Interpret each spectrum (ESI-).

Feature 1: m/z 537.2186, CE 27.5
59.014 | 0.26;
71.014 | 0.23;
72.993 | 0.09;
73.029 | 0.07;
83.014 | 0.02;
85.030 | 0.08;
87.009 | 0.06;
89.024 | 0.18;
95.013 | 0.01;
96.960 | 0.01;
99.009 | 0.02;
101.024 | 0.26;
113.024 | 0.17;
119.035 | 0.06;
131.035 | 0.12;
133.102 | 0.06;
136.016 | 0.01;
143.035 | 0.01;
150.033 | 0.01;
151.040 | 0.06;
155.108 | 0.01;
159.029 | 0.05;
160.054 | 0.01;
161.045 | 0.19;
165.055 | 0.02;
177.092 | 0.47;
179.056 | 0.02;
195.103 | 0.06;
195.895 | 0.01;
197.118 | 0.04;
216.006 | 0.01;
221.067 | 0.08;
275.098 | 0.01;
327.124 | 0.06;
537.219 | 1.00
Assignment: Likely formula C23H38O14 ([M-H]-, ion C23H37O14-). Estimated probability 0.90.
Assigned peaks: 59.014 C2H3O2-; 71.014 C3H3O2-; 72.993 C2HO3-; 73.029 C3H5O2-; 83.014 C4H3O2-; 85.030 C4H5O2-; 87.009 C3H3O3-; 89.024 C3H5O3-; 99.009 C4H3O3-; 101.024 C4H5O3-; 113.024 C5H5O3-; 119.035 C4H7O4-; 131.035 C5H7O4-; 133.102 C10H13-; 151.040 C8H7O3-; 159.029 C6H7O5-; 161.045 C6H9O5-; 165.055 C9H9O3-; 177.092 C11H13O2-; 179.056 C6H11O6-; 195.103 C11H15O3-; 197.118 C11H17O3-; 221.067 C8H13O7-; 537.219 C23H37O14- precursor

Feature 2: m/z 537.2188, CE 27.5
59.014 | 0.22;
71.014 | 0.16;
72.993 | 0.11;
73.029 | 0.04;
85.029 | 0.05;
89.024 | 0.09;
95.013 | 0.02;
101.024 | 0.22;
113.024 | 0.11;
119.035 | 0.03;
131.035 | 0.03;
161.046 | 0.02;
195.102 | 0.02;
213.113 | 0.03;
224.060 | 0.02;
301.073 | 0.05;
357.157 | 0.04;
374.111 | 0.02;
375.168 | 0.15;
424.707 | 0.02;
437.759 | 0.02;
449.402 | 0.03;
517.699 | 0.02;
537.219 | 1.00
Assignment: Likely formula C23H38O14 ([M-H]-, ion C23H37O14-). Estimated probability 0.99.
Assigned peaks: 59.014 C2H3O2-; 71.014 C3H3O2-; 72.993 C2HO3-; 73.029 C3H5O2-; 85.029 C4H5O2-; 89.024 C3H5O3-; 95.013 C5H3O2-; 101.024 C4H5O3-; 113.024 C5H5O3-; 119.035 C4H7O4-; 131.035 C5H7O4-; 161.046 C6H9O5-; 195.102 C11H15O3-; 213.113 C11H17O4-; 357.157 C17H25O8-; 375.168 C17H27O9-; 537.219 C23H37O14- precursor

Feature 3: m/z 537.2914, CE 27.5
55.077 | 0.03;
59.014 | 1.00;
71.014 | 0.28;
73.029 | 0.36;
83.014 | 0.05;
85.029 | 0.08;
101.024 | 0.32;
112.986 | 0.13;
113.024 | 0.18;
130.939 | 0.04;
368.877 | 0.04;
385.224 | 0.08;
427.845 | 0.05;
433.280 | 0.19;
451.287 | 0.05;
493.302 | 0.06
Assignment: Ion formula probably C25H45O12-. Estimated probability 0.81.
Assigned peaks: 59.014 C2H3O2-; 71.014 C3H3O2-; 73.029 C3H5O2-; 83.014 C4H3O2-; 85.029 C4H5O2-; 101.024 C4H5O3-; 113.024 C5H5O3-; 385.224 C20H33O7-; 433.280 C22H41O8-; 493.302 C24H45O10-

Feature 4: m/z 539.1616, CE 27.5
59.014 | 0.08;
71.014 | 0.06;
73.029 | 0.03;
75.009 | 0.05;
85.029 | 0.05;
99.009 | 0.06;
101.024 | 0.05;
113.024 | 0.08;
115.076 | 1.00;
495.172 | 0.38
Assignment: Ion formula probably C21H31O16-. Estimated probability 0.51.
Assigned peaks: 59.014 C2H3O2-; 71.014 C3H3O2-; 75.009 C2H3O3-; 85.029 C4H5O2-; 99.009 C4H3O3-; 101.024 C4H5O3-; 113.024 C5H5O3-; 115.076 C6H11O2-; 495.172 C20H31O14-

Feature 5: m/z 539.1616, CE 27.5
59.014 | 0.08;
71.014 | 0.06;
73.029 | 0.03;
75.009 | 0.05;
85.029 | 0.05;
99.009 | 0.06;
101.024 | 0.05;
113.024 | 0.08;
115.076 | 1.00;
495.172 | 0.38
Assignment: Ion formula probably C21H31O16-. Estimated probability 0.51.
Assigned peaks: 59.014 C2H3O2-; 71.014 C3H3O2-; 75.009 C2H3O3-; 85.029 C4H5O2-; 99.009 C4H3O3-; 101.024 C4H5O3-; 113.024 C5H5O3-; 115.076 C6H11O2-; 495.172 C20H31O14-

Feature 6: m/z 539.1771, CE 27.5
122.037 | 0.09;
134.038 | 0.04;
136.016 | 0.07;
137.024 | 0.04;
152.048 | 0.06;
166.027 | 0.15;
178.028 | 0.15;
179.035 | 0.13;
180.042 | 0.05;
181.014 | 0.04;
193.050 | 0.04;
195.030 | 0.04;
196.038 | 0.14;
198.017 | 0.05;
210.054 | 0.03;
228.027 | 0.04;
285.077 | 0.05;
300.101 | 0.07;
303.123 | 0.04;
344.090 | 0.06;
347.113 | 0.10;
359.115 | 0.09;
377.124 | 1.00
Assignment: Likely formula C25H32O13 ([M-H]-, ion C25H31O13-). Estimated probability 0.99.
Assigned peaks: 166.027 C8H6O4-•; 178.028 C9H6O4-•; 179.035 C9H7O4-; 193.050 C10H9O4-; 195.030 C9H7O5-; 196.038 C9H8O5-•; 285.077 C16H13O5-; 359.115 C19H19O7-; 377.124 C19H21O8-

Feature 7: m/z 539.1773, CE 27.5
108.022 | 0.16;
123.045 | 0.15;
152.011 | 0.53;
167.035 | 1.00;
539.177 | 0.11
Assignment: Likely formula C25H32O13 ([M-H]-, ion C25H31O13-). Likely class: Tannins. Estimated probability 0.99.
Assigned peaks: 108.022 C6H4O2-•; 123.045 C7H7O2-; 152.011 C7H4O4-•; 167.035 C8H7O4-; 539.177 C25H31O13- precursor

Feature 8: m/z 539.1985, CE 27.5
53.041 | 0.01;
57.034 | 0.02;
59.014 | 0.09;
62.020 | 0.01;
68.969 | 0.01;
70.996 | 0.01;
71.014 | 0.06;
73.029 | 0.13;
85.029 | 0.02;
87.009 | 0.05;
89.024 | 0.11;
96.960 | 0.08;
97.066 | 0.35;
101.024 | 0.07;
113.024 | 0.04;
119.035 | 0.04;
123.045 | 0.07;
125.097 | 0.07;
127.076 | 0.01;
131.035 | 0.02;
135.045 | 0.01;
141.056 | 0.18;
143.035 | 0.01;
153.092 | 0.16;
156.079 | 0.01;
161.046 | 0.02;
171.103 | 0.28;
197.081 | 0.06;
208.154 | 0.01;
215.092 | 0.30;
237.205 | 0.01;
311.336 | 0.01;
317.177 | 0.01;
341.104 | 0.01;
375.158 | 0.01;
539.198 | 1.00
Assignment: Ion formula probably C22H35O15-. Estimated probability 0.86.
Assigned peaks: 57.034 C3H5O-; 59.014 C2H3O2-; 71.014 C3H3O2-; 73.029 C3H5O2-; 85.029 C4H5O2-; 87.009 C3H3O3-; 89.024 C3H5O3-; 97.066 C6H9O-; 101.024 C4H5O3-; 113.024 C5H5O3-; 119.035 C4H7O4-; 123.045 C7H7O2-; 125.097 C8H13O-; 131.035 C5H7O4-; 141.056 C7H9O3-; 153.092 C9H13O2-; 161.046 C6H9O5-; 171.103 C9H15O3-; 197.081 C10H13O4-; 215.092 C10H15O5-; 539.198 C22H35O15- precursor

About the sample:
Study organism: Selaginella moellendorffii
MS platform: Q Exactive
Study: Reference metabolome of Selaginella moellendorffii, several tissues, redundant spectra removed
